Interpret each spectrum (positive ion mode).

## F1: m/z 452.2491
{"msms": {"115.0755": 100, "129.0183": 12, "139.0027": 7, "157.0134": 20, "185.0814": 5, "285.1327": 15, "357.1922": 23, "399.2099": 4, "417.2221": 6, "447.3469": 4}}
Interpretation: Ion C20H38NO10+, likely [M+NH4]+ of C20H34O10; structure open. (p = 0.95). tR 8.9 min.
Peak assignments: 115.0755 C6H11O2+; 129.0183 C5H5O4+; 157.0134 C6H5O5+; 185.0814 C9H13O4+; 357.1922 C18H29O7+ loss of C2H9NO3

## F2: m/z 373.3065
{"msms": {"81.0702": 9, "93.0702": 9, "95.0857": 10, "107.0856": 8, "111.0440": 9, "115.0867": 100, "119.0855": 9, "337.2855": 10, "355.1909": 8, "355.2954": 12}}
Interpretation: Ion formula probably C20H41N2O4+. (p = 0.81). tR 9.0 min.
Peak assignments: 81.0702 C6H9+; 93.0702 C7H9+; 95.0857 C7H11+; 107.0856 C8H11+; 111.0440 C6H7O2+; 115.0867 C5H11N2O+; 119.0855 C9H11+; 337.2855 C20H37N2O2+ loss of 2 H2O; 355.2954 C20H39N2O3+ loss of H2O

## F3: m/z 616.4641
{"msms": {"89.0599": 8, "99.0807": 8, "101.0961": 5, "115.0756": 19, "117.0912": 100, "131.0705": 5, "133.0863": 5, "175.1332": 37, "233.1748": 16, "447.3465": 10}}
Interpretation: PPG (10), CC(O)COC(C)COC(C)COC(C)COC(C)COC(C)COC(C)COC(C)COC(C)COC(C)CO or a close isomer (C30H62O11, [M+NH4]+). Class: Organooxygen compounds. (p = 0.93). tR 9.2 min.
Peak assignments: 89.0599 C4H9O2+; 99.0807 C6H11O+; 101.0961 C6H13O+; 115.0756 C6H11O2+; 117.0912 C6H13O2+; 131.0705 C6H11O3+; 133.0863 C6H13O3+; 175.1332 C9H19O3+; 233.1748 C12H25O4+
Chance of each structure for C30H62O11 [M+NH4]+: PPG (10), CC(O)COC(C)COC(C)COC(C)COC(C)COC(C)COC(C)COC(C)COC(C)COC(C)CO, p=0.47; CC(O)COC(C)COC(C)COC(C)COC(C)COCC(C)OCC(C)OCC(C)OCC(C)OCC(C)O, p=0.10; something else, p=0.43

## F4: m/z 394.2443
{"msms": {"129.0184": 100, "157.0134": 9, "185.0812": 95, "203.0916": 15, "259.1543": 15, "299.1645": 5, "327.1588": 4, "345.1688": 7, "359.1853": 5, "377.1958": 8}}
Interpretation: Ion C18H36NO8+, likely [M+NH4]+ of C18H32O8; structure open. (p = 0.95). tR 9.3 min.
Peak assignments: 129.0184 C5H5O4+; 157.0134 C6H5O5+; 185.0812 C9H13O4+; 203.0916 C9H15O5+ loss of C9H21NO3; 259.1543 C13H23O5+ loss of C5H13NO3

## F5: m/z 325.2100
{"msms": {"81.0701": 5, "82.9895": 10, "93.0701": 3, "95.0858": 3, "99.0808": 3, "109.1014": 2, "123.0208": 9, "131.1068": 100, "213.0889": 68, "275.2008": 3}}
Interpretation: Not annotated. tR 10.1 min.

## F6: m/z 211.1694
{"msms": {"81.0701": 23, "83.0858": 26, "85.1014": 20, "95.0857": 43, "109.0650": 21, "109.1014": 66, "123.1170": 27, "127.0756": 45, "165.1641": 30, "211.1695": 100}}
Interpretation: Ion C13H23O2+, likely [M+H]+ of C13H22O2; structure open. (p = 0.95). tR 10.2 min.
Peak assignments: 81.0701 C6H9+ loss of C7H14O2; 83.0858 C6H11+ loss of C7H12O2; 85.1014 C6H13+ loss of C7H10O2; 95.0857 C7H11+ loss of C6H12O2; 109.0650 C7H9O+ loss of C6H14O; 109.1014 C8H13+ loss of C5H10O2; 123.1170 C9H15+ loss of C4H8O2; 127.0756 C7H11O2+ loss of C6H12; 165.1641 C12H21+ loss of CH2O2; 211.1695 precursor
Chance of each structure for C13H22O2 [M+H]+: 2-heptyl-3,4-dimethyl-2H-furan-5-one, CCCCCCCC1OC(=O)C(C)=C1C, p=0.17; 5-methyl-3-(5-methylheptyl)furan-2(5H)-one, CCC(C)CCCCC1=CC(C)OC1=O, p=0.04; 3-nonylideneoxolan-2-one, CCCCCCCCC=C1CCOC1=O, p=0.03; something else, p=0.76

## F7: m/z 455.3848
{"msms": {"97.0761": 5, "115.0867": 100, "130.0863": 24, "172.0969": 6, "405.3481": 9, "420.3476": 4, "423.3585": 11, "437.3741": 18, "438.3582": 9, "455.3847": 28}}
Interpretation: Ion C26H51N2O4+, likely [M+H]+ of C26H50N2O4; structure open. Class: Carboxylic acids and derivatives. (p = 0.96). tR 10.2 min.
Peak assignments: 97.0761 C5H9N2+; 115.0867 C5H11N2O+; 130.0863 C6H12NO2+; 172.0969 C8H14NO3+; 405.3481 C25H45N2O2+ loss of CH6O2; 420.3476 C26H46NO3+ loss of H2O + NH3; 423.3585 C25H47N2O3+ loss of CH4O; 437.3741 C26H49N2O3+ loss of H2O; 438.3582 C26H48NO4+ loss of NH3; 455.3847 precursor

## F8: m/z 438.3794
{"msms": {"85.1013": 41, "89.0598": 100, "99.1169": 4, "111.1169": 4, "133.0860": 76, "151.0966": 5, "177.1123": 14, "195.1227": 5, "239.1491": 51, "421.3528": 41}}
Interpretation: Ion C23H52NO6+, likely [M+NH4]+ of C23H48O6; structure open. Class: Organooxygen compounds. (p = 0.99). tR 10.8 min.
Peak assignments: 85.1013 C6H13+; 99.1169 C7H15+; 151.0966 C6H15O4+; 195.1227 C8H19O5+; 239.1491 C10H23O6+ loss of C13H29N; 421.3528 C23H49O6+ loss of NH3
Chance of each structure for C23H48O6 [M+NH4]+: 2-[2-[2-[2-(2-tridecoxyethoxy)ethoxy]ethoxy]ethoxy]ethanol, CCCCCCCCCCCCCOCCOCCOCCOCCOCCO, p=0.30; something else, p=0.70

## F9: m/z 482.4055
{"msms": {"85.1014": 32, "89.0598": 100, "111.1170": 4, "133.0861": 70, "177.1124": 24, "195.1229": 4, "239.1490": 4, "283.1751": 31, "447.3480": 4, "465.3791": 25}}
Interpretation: Ion C25H56NO7+, likely [M+NH4]+ of C25H52O7; structure open. Class: Organooxygen compounds. (p = 0.99). tR 10.8 min.
Peak assignments: 85.1014 C6H13+; 111.1170 C8H15+; 195.1229 C8H19O5+; 283.1751 C12H27O7+ loss of C13H29N; 465.3791 C25H53O7+ loss of NH3
Chance of each structure for C25H52O7 [M+NH4]+: CCCCCCCCCCCCCOCCOCCOCCOCCOCCOCCO, p=0.30; CC(C)CCCCCCCCCCOCCOCCOCCOCCOCCOCCO, p=0.09; something else, p=0.61

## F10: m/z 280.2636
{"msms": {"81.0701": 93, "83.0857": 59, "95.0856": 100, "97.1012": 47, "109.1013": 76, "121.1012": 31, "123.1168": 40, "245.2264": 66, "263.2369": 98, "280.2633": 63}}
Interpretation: Ion formula C18H34NO+; adduct and structure open. Class: Fatty Acyls. (p = 0.99). tR 10.9 min.
Peak assignments: 81.0701 C6H9+ loss of C12H25NO; 83.0857 C6H11+ loss of C12H23NO; 95.0856 C7H11+ loss of C11H23NO; 97.1012 C7H13+ loss of C11H21NO; 109.1013 C8H13+ loss of C10H21NO; 121.1012 C9H13+ loss of C9H21NO; 123.1168 C9H15+ loss of C9H19NO; 245.2264 C18H29+ loss of H2O + NH3; 263.2369 C18H31O+ loss of NH3; 280.2633 precursor

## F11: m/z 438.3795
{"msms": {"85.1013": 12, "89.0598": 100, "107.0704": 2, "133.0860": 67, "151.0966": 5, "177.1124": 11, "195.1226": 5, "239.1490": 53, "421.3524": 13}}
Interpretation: Ion C23H52NO6+, likely [M+NH4]+ of C23H48O6; structure open. (p = 0.99). tR 11.0 min.
Peak assignments: 85.1013 C6H13+; 151.0966 C6H15O4+; 195.1226 C8H19O5+; 239.1490 C10H23O6+ loss of C13H29N; 421.3524 C23H49O6+ loss of NH3
Chance of each structure for C23H48O6 [M+NH4]+: 2-[2-[2-[2-(2-tridecoxyethoxy)ethoxy]ethoxy]ethoxy]ethanol, CCCCCCCCCCCCCOCCOCCOCCOCCOCCO, p=0.30; something else, p=0.70

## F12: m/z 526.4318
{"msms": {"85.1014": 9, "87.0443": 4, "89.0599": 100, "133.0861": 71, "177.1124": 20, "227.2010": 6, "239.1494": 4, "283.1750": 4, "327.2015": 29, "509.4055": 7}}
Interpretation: Ion C27H60NO8+, likely [M+NH4]+ of C27H56O8; structure open. (p = 0.98). tR 11.1 min.
Peak assignments: 85.1014 C6H13+; 227.2010 C14H27O2+; 327.2015 C14H31O8+ loss of C13H29N; 509.4055 C27H57O8+ loss of NH3
Chance of each structure for C27H56O8 [M+NH4]+: CCCCCCCCCCCCCOCCOCCOCCOCCOCCOCCOCCO, p=0.19; CCCCCCCCCCCC(C)OCCOCCOCCOCCOCCOCCOCCO (in silico), p=0.10; something else, p=0.71

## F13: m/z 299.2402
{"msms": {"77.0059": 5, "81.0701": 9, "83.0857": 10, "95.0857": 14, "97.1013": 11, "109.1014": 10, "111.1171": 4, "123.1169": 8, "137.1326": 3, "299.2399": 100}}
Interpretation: Ion C18H35OS+, likely [M+H]+ of C18H34OS; structure open. (p = 0.91). tR 11.1 min.
Peak assignments: 77.0059 C2H5OS+; 81.0701 C6H9+; 83.0857 C6H11+; 95.0857 C7H11+; 97.1013 C7H13+; 109.1014 C8H13+ loss of C10H22OS; 111.1171 C8H15+ loss of C10H20OS; 123.1169 C9H15+ loss of C9H20OS; 137.1326 C10H17+ loss of C8H18OS; 299.2399 precursor

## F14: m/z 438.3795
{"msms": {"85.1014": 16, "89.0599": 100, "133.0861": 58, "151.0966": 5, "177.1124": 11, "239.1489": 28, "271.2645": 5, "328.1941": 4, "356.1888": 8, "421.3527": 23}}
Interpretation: Ion C23H52NO6+, likely [M+NH4]+ of C23H48O6; structure open. (p = 0.98). tR 11.1 min.
Peak assignments: 85.1014 C6H13+; 151.0966 C6H15O4+; 239.1489 C10H23O6+ loss of C13H29N; 421.3527 C23H49O6+ loss of NH3
Chance of each structure for C23H48O6 [M+NH4]+: 2-[2-[2-[2-(2-tridecoxyethoxy)ethoxy]ethoxy]ethoxy]ethanol, CCCCCCCCCCCCCOCCOCCOCCOCCOCCO, p=0.30; something else, p=0.70

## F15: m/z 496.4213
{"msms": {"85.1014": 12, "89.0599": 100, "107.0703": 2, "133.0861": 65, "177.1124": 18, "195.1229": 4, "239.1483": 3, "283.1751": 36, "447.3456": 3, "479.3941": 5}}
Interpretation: Ion C26H58NO7+, likely [M+NH4]+ of C26H54O7; structure open. Class: Organooxygen compounds. (p = 0.91). tR 11.3 min.
Peak assignments: 85.1014 C6H13+; 195.1229 C8H19O5+; 283.1751 C12H27O7+; 479.3941 C26H55O7+ loss of NH3
Chance of each structure for C26H54O7 [M+NH4]+: 3,6,9,12,15,18-Hexaoxadotriacontan-1-ol, CCCCCCCCCCCCCCOCCOCCOCCOCCOCCOCCO, p=0.30; CCCCCCCCCCCCC(C)OCCOCCOCCOCCOCCOCCO (in silico), p=0.07; something else, p=0.63

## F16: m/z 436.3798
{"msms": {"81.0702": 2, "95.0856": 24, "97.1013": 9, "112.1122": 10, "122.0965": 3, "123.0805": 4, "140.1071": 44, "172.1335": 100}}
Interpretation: Ion C27H50NO3+, likely [M+H]+ of C27H49NO3; structure open. (p = 0.97). tR 11.8 min.
Peak assignments: 95.0856 C7H11+; 97.1013 C7H13+; 112.1122 C7H14N+; 140.1071 C8H14NO+; 172.1335 C9H18NO2+

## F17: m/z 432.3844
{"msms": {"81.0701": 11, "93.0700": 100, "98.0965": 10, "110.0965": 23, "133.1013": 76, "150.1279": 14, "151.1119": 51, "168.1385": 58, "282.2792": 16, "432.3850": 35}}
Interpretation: Ion C28H50NO2+, likely [M+H]+ of C28H49NO2; structure open. (p = 0.77). tR 11.8 min.
Peak assignments: 81.0701 C6H9+; 93.0700 C7H9+; 98.0965 C6H12N+; 110.0965 C7H12N+; 133.1013 C10H13+; 150.1279 C10H16N+; 151.1119 C10H15O+; 168.1385 C10H18NO+; 282.2792 C18H36NO+ loss of C10H14O; 432.3850 precursor

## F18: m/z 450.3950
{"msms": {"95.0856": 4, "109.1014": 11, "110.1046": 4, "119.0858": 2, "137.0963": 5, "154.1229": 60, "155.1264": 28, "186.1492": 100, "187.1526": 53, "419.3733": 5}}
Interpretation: Ion C28H52NO3+, likely [M+H]+ of C28H51NO3; structure open. (p = 0.95). tR 12.1 min.
Peak assignments: 109.1014 C8H13+; 137.0963 C9H13O+; 154.1229 C9H16NO+; 186.1492 C10H20NO2+
Chance of each structure for C28H51NO3 [M+H]+: CCCCCCCCC=CCCCCCCCC(=O)NCC1(CC(=O)OC)CCCCC1 (in silico), p=0.15; something else, p=0.85

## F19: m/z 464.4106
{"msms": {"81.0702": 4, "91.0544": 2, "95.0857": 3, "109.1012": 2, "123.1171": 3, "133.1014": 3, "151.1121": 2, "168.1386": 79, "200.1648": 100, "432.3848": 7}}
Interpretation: Ion formula C29H54NO3+; adduct and structure open. (p = 0.98). tR 12.3 min.
Peak assignments: 168.1386 C10H18NO+; 200.1648 C11H22NO2+; 432.3848 C28H50NO2+ loss of CH4O

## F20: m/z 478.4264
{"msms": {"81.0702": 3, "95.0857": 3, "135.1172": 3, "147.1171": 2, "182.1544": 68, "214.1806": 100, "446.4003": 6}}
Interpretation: Ion C30H56NO3+, likely [M+H]+ of C30H55NO3; structure open. (p = 0.95). tR 12.6 min.
Peak assignments: 182.1544 C11H20NO+; 214.1806 C12H24NO2+; 446.4003 C29H52NO2+ loss of CH4O

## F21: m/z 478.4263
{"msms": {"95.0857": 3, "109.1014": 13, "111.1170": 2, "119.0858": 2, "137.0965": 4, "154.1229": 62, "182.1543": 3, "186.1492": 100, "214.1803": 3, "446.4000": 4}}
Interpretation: Ion C30H56NO3+, likely [M+H]+ of C30H55NO3; structure open. (p = 0.88). tR 12.7 min.
Peak assignments: 109.1014 C8H13+; 154.1229 C9H16NO+; 186.1492 C10H20NO2+; 446.4000 C29H52NO2+ loss of CH4O
Chance of each structure for C30H55NO3 [M+H]+: CCCCCCCCC=CCCCCCCCCCC(=O)NCC1(CC(=O)OC)CCCCC1 (in silico), p=0.14; something else, p=0.86

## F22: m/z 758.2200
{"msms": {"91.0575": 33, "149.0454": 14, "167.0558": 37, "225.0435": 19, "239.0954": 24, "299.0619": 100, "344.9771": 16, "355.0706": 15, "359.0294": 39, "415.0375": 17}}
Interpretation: Unknown. tR 13.0 min.

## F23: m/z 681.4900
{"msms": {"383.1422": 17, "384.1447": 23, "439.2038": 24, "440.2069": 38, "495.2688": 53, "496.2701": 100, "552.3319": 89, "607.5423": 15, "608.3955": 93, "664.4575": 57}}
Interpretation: No confident match or formula. tR 13.1 min.

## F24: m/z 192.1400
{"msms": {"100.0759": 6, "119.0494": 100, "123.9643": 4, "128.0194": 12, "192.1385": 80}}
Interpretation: Unknown. tR 13.2 min.

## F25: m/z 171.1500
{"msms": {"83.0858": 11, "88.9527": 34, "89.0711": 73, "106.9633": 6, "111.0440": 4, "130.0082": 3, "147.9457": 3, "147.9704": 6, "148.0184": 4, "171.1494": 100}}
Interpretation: Ion C9H19N2O+, likely [M+H]+ of C9H18N2O; structure open. (p = 0.95). tR 13.4 min.
Peak assignments: 83.0858 C6H11+ loss of C3H8N2O; 89.0711 C3H9N2O+ loss of C6H10; 171.1494 precursor

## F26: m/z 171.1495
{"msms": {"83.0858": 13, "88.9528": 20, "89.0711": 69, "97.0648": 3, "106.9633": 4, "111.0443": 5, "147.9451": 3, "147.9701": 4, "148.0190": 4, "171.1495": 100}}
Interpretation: Ion C9H19N2O+, likely [M+H]+ of C9H18N2O; structure open. (p = 0.96). tR 13.5 min.
Peak assignments: 83.0858 C6H11+ loss of C3H8N2O; 89.0711 C3H9N2O+ loss of C6H10; 97.0648 C6H9O+ loss of C3H10N2; 171.1495 precursor

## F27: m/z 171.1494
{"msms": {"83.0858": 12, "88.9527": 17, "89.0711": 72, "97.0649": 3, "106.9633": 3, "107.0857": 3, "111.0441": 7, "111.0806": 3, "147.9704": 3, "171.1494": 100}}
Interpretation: Ion C9H19N2O+, likely [M+H]+ of C9H18N2O; structure open. (p = 0.96). tR 13.6 min.
Peak assignments: 83.0858 C6H11+ loss of C3H8N2O; 89.0711 C3H9N2O+ loss of C6H10; 171.1494 precursor

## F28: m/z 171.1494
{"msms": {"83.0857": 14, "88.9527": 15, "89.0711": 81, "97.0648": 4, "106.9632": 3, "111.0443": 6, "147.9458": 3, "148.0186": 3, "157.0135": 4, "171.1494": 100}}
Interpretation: Ion C9H19N2O+, likely [M+H]+ of C9H18N2O; structure open. (p = 0.96). tR 13.7 min.
Peak assignments: 83.0857 C6H11+ loss of C3H8N2O; 89.0711 C3H9N2O+ loss of C6H10; 97.0648 C6H9O+ loss of C3H10N2; 171.1494 precursor

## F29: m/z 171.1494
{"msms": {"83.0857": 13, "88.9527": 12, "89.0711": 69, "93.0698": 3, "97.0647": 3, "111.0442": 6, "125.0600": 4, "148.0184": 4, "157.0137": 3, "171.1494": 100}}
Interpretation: Ion C9H19N2O+, likely [M+H]+ of C9H18N2O; structure open. (p = 0.96). tR 13.8 min.
Peak assignments: 83.0857 C6H11+ loss of C3H8N2O; 89.0711 C3H9N2O+ loss of C6H10; 93.0698 C7H9+ loss of C2H10N2O; 97.0647 C6H9O+ loss of C3H10N2; 171.1494 precursor

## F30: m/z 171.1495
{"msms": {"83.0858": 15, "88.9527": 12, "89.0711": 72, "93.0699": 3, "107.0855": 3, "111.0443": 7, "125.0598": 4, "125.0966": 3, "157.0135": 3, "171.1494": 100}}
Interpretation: Ion C9H19N2O+, likely [M+H]+ of C9H18N2O; structure open. (p = 0.96). tR 13.9 min.
Peak assignments: 83.0858 C6H11+ loss of C3H8N2O; 89.0711 C3H9N2O+ loss of C6H10; 93.0699 C7H9+ loss of C2H10N2O; 107.0855 C8H11+ loss of CH8N2O; 125.0966 C8H13O+ loss of CH6N2; 171.1494 precursor

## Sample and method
Source given for the study: environmental samples
Mass spectrometer: Q Exactive
Setting: coral reef, Moorea
Material: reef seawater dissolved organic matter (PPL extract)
Extract: solid-phase extraction (PPL)
Title: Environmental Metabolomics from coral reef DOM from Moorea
